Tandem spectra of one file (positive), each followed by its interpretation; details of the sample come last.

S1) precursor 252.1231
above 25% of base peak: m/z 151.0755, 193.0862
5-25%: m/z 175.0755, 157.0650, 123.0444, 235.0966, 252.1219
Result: The ion is C13H18NO4+. Likely class: Phenol esters. Retention 9.2 min.
Assigned peaks: 123.0444 C7H7O2+; 151.0755 C9H11O2+; 157.0650 C11H9O+; 175.0755 C11H11O2+; 193.0862 C11H13O3+; 235.0966 C13H15O4+; 252.1219 C13H18NO4+ (precursor)

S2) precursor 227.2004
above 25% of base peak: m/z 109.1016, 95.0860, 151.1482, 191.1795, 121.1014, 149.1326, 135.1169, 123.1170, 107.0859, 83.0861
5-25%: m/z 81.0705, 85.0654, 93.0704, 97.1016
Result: The ion is C14H27O2+. Retention 9.7 min.
Assigned peaks: 81.0705 C6H9+; 83.0861 C6H11+; 85.0654 C5H9O+; 93.0704 C7H9+; 95.0860 C7H11+; 97.1016 C7H13+; 107.0859 C8H11+; 109.1016 C8H13+; 121.1014 C9H13+; 123.1170 C9H15+; 149.1326 C11H17+; 151.1482 C11H19+; 191.1795 C14H23+

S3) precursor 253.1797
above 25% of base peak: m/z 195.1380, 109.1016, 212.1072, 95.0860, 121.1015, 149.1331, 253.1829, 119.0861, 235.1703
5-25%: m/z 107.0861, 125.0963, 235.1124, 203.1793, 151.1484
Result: The ion is C15H25O3+. Retention 9.6 min.
Assigned peaks: 95.0860 C7H11+; 107.0861 C8H11+; 109.1016 C8H13+; 119.0861 C9H11+; 121.1015 C9H13+; 125.0963 C8H13O+; 149.1331 C11H17+; 151.1484 C11H19+; 195.1380 C12H19O2+; 235.1703 C15H23O2+; 253.1829 C15H25O3+ (precursor)

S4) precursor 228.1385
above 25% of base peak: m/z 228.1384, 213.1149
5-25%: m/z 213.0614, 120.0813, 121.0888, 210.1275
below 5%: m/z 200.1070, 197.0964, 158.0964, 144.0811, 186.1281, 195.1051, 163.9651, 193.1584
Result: The ion is C15H18NO+. Retention 9.2 min.
Assigned peaks: 120.0813 C8H10N+; 121.0888 C8H11N+•; 144.0811 C10H10N+; 158.0964 C11H12N+; 186.1281 C13H16N+; 197.0964 C14H13O+; 200.1070 C13H14NO+; 210.1275 C15H16N+; 213.1149 C14H15NO+•; 228.1384 C15H18NO+ (precursor)

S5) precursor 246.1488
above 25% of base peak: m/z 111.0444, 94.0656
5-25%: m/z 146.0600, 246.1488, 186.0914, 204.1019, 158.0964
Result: Likely formula C15H19NO2 ([M+H]+, ion C15H20NO2+). Retention 9.6 min.
Assigned peaks: 94.0656 C6H8N+; 111.0444 C6H7O2+; 146.0600 C9H8NO+; 158.0964 C11H12N+; 186.0914 C12H12NO+; 204.1019 C12H14NO2+; 246.1488 C15H20NO2+ (precursor)

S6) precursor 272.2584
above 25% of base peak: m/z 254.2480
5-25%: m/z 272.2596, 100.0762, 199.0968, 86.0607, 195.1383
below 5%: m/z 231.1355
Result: Likely formula C16H33NO2 ([M+H]+, ion C16H34NO2+). Retention 9.1 min.
Assigned peaks: 86.0607 C4H8NO+; 100.0762 C5H10NO+; 254.2480 C16H32NO+; 272.2596 C16H34NO2+ (precursor)
Ranked candidates for C16H33NO2 [M+H]+: CCCCCCCCCCCCN1CCOC(O)C1 (in silico) 0.11; other 0.89

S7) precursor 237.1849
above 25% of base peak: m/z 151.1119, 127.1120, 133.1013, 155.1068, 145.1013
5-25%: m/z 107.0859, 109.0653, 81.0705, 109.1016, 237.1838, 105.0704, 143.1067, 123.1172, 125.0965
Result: The ion is C15H25O2+. Retention 8.8 min.
Assigned peaks: 81.0705 C6H9+; 105.0704 C8H9+; 107.0859 C8H11+; 109.0653 C7H9O+; 109.1016 C8H13+; 123.1172 C9H15+; 125.0965 C8H13O+; 127.1120 C8H15O+; 133.1013 C10H13+; 143.1067 C8H15O2+; 151.1119 C10H15O+; 155.1068 C9H15O2+; 237.1838 C15H25O2+ (precursor)

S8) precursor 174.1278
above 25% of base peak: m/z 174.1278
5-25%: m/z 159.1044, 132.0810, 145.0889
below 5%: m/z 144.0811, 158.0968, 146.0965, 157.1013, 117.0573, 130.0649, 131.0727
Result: Formula C12H15N, ion [M+H]+. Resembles 2,2,4-Trimethyl-1,2-dihydroquinoline (c1cccc2c1NC(C)(C)C=C2C) but not peak for peak; possibly an isomer. (Organoheterocyclic compounds / Quinolines and derivatives). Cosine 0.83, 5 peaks. Retention 8.9 min.
Assigned peaks: 132.0810 C9H10N+; 144.0811 C10H10N+; 145.0889 C10H11N+•; 158.0968 C11H12N+; 159.1044 C11H13N+•; 174.1278 C12H16N+ (precursor)

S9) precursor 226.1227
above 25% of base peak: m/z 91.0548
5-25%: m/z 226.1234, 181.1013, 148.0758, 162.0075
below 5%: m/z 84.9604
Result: The ion is C15H16NO+. Retention 9.0 min.
Assigned peaks: 91.0548 C7H7+; 148.0758 C9H10NO+; 181.1013 C14H13+; 226.1234 C15H16NO+ (precursor)

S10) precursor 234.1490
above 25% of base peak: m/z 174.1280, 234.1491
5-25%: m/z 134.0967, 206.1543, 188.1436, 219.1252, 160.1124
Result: The ion is C14H20NO2+. Retention 9.0 min.
Assigned peaks: 134.0967 C9H12N+; 160.1124 C11H14N+; 174.1280 C12H16N+; 188.1436 C13H18N+; 206.1543 C13H20NO+; 234.1491 C14H20NO2+ (precursor)

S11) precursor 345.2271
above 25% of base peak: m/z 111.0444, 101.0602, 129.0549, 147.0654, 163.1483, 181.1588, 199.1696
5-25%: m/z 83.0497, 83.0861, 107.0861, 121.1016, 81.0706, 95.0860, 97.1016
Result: Level 3: related to the [M+H]+ ion of 3-hydroxylauroyl glutamic acid, CCCCCCCCCC(O)CC(=O)NC(CCC(=O)O)C(=O)O, with +CH -N (-0.9952 Da). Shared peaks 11, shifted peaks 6. Likely C18H32O6, observed as [M+H]+. The formula is firmer than the structure. Retention 9.6 min.
Assigned peaks: 81.0706 C6H9+; 83.0497 C5H7O+; 83.0861 C6H11+; 95.0860 C7H11+; 97.1016 C7H13+; 101.0602 C5H9O2+; 107.0861 C8H11+; 121.1016 C9H13+; 129.0549 C6H9O3+; 147.0654 C6H11O4+; 163.1483 C12H19+; 181.1588 C12H21O+

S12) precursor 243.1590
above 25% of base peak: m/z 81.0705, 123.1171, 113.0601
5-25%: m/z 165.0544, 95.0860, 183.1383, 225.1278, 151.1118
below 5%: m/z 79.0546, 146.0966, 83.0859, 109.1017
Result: Likely formula C13H22O4 ([M+H]+, ion C13H23O4+). Retention 9.5 min.
Assigned peaks: 79.0546 C6H7+; 81.0705 C6H9+; 83.0859 C6H11+; 95.0860 C7H11+; 109.1017 C8H13+; 113.0601 C6H9O2+; 123.1171 C9H15+; 151.1118 C10H15O+; 183.1383 C11H19O2+

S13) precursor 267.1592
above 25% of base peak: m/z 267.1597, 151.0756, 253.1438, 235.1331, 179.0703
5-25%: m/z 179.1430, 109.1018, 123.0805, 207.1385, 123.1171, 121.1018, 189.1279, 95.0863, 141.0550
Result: Likely formula C15H22O4 ([M+H]+, ion C15H23O4+). Retention 9.2 min.
Assigned peaks: 95.0863 C7H11+; 109.1018 C8H13+; 121.1018 C9H13+; 123.0805 C8H11O+; 123.1171 C9H15+; 141.0550 C7H9O3+; 151.0756 C9H11O2+; 179.0703 C10H11O3+; 179.1430 C12H19O+; 189.1279 C13H17O+; 207.1385 C13H19O2+; 235.1331 C14H19O3+; 253.1438 C14H21O4+; 267.1597 C15H23O4+ (precursor)

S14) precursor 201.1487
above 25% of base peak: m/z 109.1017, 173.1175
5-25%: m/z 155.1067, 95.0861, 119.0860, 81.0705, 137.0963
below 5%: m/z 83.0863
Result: The ion is C11H21O3+. Likely class: Fatty Acyls. Retention 9.1 min.
Assigned peaks: 81.0705 C6H9+; 83.0863 C6H11+; 95.0861 C7H11+; 109.1017 C8H13+; 119.0860 C9H11+; 137.0963 C9H13O+; 155.1067 C9H15O2+; 173.1175 C9H17O3+

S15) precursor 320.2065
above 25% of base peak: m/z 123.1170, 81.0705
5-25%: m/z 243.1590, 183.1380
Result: The ion is C15H30NO6+. Retention 9.4 min.
Assigned peaks: 81.0705 C6H9+; 123.1170 C9H15+; 183.1380 C11H19O2+; 243.1590 C13H23O4+

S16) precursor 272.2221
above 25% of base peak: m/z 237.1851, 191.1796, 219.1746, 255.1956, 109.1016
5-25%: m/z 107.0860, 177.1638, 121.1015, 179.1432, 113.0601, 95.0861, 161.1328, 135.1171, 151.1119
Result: Likely formula C15H26O3 ([M+NH4]+, ion C15H30NO3+). Retention 9.2 min.
Assigned peaks: 95.0861 C7H11+; 107.0860 C8H11+; 109.1016 C8H13+; 113.0601 C6H9O2+; 121.1015 C9H13+; 135.1171 C10H15+; 161.1328 C12H17+; 177.1638 C13H21+; 179.1432 C12H19O+; 191.1796 C14H23+; 219.1746 C15H23O+; 237.1851 C15H25O2+; 255.1956 C15H27O3+

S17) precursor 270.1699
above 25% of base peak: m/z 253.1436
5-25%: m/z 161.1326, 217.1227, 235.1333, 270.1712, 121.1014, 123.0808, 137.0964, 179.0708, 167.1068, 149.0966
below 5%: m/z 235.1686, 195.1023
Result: Likely formula C14H20O4 ([M+NH4]+, ion C14H24NO4+). Retention 9.0 min.
Assigned peaks: 121.1014 C9H13+; 123.0808 C8H11O+; 137.0964 C9H13O+; 149.0966 C10H13O+; 161.1326 C12H17+; 167.1068 C10H15O2+; 195.1023 C11H15O3+; 217.1227 C14H17O2+; 235.1333 C14H19O3+; 253.1436 C14H21O4+; 270.1712 C14H24NO4+ (precursor)
Ranked candidates for C14H20O4 [M+NH4]+: CC1CCC2CC(=O)OC3OC4(C)CCC1C23O4 0.13; Talaperoxide d, CC1(C)CCC(=O)C2(C)OOC3CC12CCC3=O 0.03; other 0.84

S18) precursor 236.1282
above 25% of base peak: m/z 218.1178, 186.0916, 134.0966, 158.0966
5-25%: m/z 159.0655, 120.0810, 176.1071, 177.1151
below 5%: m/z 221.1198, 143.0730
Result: Likely formula C13H17NO3 ([M+H]+, ion C13H18NO3+). Retention 9.1 min.
Assigned peaks: 120.0810 C8H10N+; 134.0966 C9H12N+; 158.0966 C11H12N+; 176.1071 C11H14NO+; 186.0916 C12H12NO+; 218.1178 C13H16NO2+

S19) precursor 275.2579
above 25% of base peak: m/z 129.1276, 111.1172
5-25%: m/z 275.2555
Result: The ion is C16H35O3+. Retention 9.4 min.
Assigned peaks: 111.1172 C8H15+; 129.1276 C8H17O+; 275.2555 C16H35O3+ (precursor)

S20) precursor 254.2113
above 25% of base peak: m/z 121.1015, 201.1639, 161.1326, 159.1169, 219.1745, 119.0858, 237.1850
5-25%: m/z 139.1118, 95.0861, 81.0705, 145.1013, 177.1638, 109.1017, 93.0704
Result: The ion is C15H28NO2+. Retention 9.6 min.
Assigned peaks: 81.0705 C6H9+; 93.0704 C7H9+; 95.0861 C7H11+; 109.1017 C8H13+; 119.0858 C9H11+; 121.1015 C9H13+; 139.1118 C9H15O+; 159.1169 C12H15+; 161.1326 C12H17+; 177.1638 C13H21+; 201.1639 C15H21+; 219.1745 C15H23O+; 237.1850 C15H25O2+

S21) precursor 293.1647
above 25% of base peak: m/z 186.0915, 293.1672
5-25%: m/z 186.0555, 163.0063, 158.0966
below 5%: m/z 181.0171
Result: The ion is C19H21N2O+. Retention 9.5 min.
Assigned peaks: 158.0966 C11H12N+; 186.0915 C12H12NO+; 293.1672 C19H21N2O+ (precursor)

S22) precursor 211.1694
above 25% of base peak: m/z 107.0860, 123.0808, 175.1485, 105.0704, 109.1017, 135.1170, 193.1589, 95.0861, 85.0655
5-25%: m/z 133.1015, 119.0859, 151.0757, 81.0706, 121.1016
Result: Likely formula C13H22O2 ([M+H]+, ion C13H23O2+). Retention 9.0 min.
Assigned peaks: 81.0706 C6H9+; 85.0655 C5H9O+; 95.0861 C7H11+; 105.0704 C8H9+; 107.0860 C8H11+; 109.1017 C8H13+; 121.1016 C9H13+; 123.0808 C8H11O+; 133.1015 C10H13+; 135.1170 C10H15+; 175.1485 C13H19+; 193.1589 C13H21O+

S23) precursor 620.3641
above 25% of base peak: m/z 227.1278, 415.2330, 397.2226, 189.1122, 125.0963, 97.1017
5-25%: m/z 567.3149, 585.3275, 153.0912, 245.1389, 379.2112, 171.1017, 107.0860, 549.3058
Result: Best ion formula, uncertain: C30H54NO12+. Retention 9.6 min.
Assigned peaks: 97.1017 C7H13+; 107.0860 C8H11+; 125.0963 C8H13O+; 153.0912 C9H13O2+; 171.1017 C9H15O3+; 189.1122 C9H17O4+; 227.1278 C12H19O4+; 245.1389 C12H21O5+; 397.2226 C21H33O7+; 415.2330 C21H35O8+; 549.3058 C30H45O9+; 585.3275 C30H49O11+

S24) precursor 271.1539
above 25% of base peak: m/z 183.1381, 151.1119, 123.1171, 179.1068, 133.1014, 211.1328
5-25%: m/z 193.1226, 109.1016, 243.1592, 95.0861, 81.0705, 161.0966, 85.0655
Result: The ion is C14H23O5+. Retention 9.4 min.
Assigned peaks: 81.0705 C6H9+; 85.0655 C5H9O+; 95.0861 C7H11+; 109.1016 C8H13+; 123.1171 C9H15+; 133.1014 C10H13+; 151.1119 C10H15O+; 161.0966 C11H13O+; 179.1068 C11H15O2+; 183.1381 C11H19O2+; 193.1226 C12H17O2+; 211.1328 C12H19O3+; 243.1592 C13H23O4+

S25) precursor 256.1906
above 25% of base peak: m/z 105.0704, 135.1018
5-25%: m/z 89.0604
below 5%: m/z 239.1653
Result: The ion is C14H26NO3+. Likely class: Benzene and substituted derivatives. Retention 9.0 min.
Assigned peaks: 105.0704 C8H9+; 135.1018 C6H15O3+; 239.1653 C14H23O3+

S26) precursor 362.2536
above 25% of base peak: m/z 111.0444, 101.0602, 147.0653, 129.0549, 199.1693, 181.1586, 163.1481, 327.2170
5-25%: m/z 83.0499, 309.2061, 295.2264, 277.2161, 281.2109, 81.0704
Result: Likely formula C18H32O6 ([M+NH4]+, ion C18H36NO6+). Likely class: Fatty Acyls. Retention 9.6 min.
Assigned peaks: 81.0704 C6H9+; 83.0499 C5H7O+; 101.0602 C5H9O2+; 111.0444 C6H7O2+; 129.0549 C6H9O3+; 147.0653 C6H11O4+; 163.1481 C12H19+; 181.1586 C12H21O+; 199.1693 C12H23O2+; 281.2109 C17H29O3+; 309.2061 C18H29O4+; 327.2170 C18H31O5+
Ranked candidates for C18H32O6 [M+NH4]+: O=C(O)CCCCCCCCCCCOC(=O)CCCCC(=O)O (in silico) 0.12; other 0.88

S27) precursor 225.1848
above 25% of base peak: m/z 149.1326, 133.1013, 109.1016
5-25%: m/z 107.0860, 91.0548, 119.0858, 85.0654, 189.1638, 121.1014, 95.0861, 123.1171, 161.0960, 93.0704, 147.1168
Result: Likely formula C14H24O2 ([M+H]+, ion C14H25O2+). Retention 9.5 min.
Assigned peaks: 85.0654 C5H9O+; 91.0548 C7H7+; 93.0704 C7H9+; 95.0861 C7H11+; 107.0860 C8H11+; 109.1016 C8H13+; 119.0858 C9H11+; 121.1014 C9H13+; 123.1171 C9H15+; 147.1168 C11H15+; 149.1326 C11H17+; 189.1638 C14H21+

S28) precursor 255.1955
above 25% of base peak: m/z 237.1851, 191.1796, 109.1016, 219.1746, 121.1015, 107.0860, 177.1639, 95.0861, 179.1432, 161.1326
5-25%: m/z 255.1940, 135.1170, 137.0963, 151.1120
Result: The ion is C15H27O3+. Retention 9.2 min.
Assigned peaks: 95.0861 C7H11+; 107.0860 C8H11+; 109.1016 C8H13+; 121.1015 C9H13+; 135.1170 C10H15+; 137.0963 C9H13O+; 151.1120 C10H15O+; 161.1326 C12H17+; 177.1639 C13H21+; 179.1432 C12H19O+; 191.1796 C14H23+; 219.1746 C15H23O+; 237.1851 C15H25O2+; 255.1940 C15H27O3+ (precursor)

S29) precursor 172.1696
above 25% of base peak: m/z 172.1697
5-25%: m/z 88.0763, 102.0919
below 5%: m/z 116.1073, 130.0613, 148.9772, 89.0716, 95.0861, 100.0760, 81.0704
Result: Likely formula C10H21NO ([M+H]+, ion C10H22NO+). Retention 9.0 min.
Assigned peaks: 81.0704 C6H9+; 88.0763 C4H10NO+; 95.0861 C7H11+; 100.0760 C5H10NO+; 102.0919 C5H12NO+; 116.1073 C6H14NO+; 172.1697 C10H22NO+ (precursor)
Ranked candidates for C10H21NO [M+H]+: Decanamide, CCCCCCCCCC(N)=O 0.20; other 0.80

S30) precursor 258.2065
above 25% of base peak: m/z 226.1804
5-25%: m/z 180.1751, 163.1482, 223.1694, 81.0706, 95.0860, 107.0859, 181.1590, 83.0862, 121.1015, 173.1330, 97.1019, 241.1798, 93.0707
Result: The ion is C14H28NO3+. Likely class: Fatty Acyls. Retention 9.1 min.
Assigned peaks: 81.0706 C6H9+; 83.0862 C6H11+; 93.0707 C7H9+; 95.0860 C7H11+; 97.1019 C7H13+; 107.0859 C8H11+; 121.1015 C9H13+; 163.1482 C12H19+; 173.1330 C13H17+; 180.1751 C12H22N+; 181.1590 C12H21O+; 223.1694 C14H23O2+; 226.1804 C13H24NO2+; 241.1798 C14H25O3+

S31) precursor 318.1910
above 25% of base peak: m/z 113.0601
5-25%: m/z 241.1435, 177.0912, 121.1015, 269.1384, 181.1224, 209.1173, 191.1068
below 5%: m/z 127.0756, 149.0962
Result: Likely formula C15H24O6 ([M+NH4]+, ion C15H28NO6+). Retention 9.4 min.
Assigned peaks: 113.0601 C6H9O2+; 121.1015 C9H13+; 127.0756 C7H11O2+; 149.0962 C10H13O+; 181.1224 C11H17O2+; 191.1068 C12H15O2+; 209.1173 C12H17O3+; 241.1435 C13H21O4+; 269.1384 C14H21O5+
Ranked candidates for C15H24O6 [M+NH4]+: 2-[2-(2-prop-2-enoyloxypropoxy)propoxy]propyl prop-2-enoate, C=CC(=O)OCC(C)OCC(C)OCC(C)OC(=O)C=C 0.07; C=C(C)C(=O)OCCOCCCOCCOC(=O)C(=C)C 0.04; other 0.89

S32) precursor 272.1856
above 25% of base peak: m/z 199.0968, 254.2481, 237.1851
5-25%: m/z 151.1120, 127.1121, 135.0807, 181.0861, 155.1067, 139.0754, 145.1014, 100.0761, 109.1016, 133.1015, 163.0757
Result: Likely formula C14H22O4 ([M+NH4]+, ion C14H26NO4+). Retention 9.1 min.
Assigned peaks: 109.1016 C8H13+; 127.1121 C8H15O+; 133.1015 C10H13+; 135.0807 C9H11O+; 139.0754 C8H11O2+; 145.1014 C11H13+; 151.1120 C10H15O+; 155.1067 C9H15O2+; 199.0968 C10H15O4+

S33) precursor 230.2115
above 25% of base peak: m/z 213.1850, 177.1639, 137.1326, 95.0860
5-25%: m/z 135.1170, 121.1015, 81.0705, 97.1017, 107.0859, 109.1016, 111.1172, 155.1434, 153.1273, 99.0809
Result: The ion is C13H28NO2+. Likely class: Organooxygen compounds. Retention 9.3 min.
Assigned peaks: 81.0705 C6H9+; 95.0860 C7H11+; 97.1017 C7H13+; 99.0809 C6H11O+; 107.0859 C8H11+; 109.1016 C8H13+; 111.1172 C8H15+; 121.1015 C9H13+; 135.1170 C10H15+; 137.1326 C10H17+; 153.1273 C10H17O+; 155.1434 C10H19O+; 177.1639 C13H21+; 213.1850 C13H25O2+

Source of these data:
Source given for the study: environmental samples
Mass spectrometer: Q Exactive
Preparation in this study: Solid-phase extraction (PPL) of seawater DOM; 2D-LC with first-dimension fractionation, then reversed-phase LC-MS/MS on Q Exactive, acidic and basic conditions.
Sample: material: seawater dissolved organic matter; method: acidic mobile phase; setting: surface seawater, pier
Project: 2D-DOM I
MassIVE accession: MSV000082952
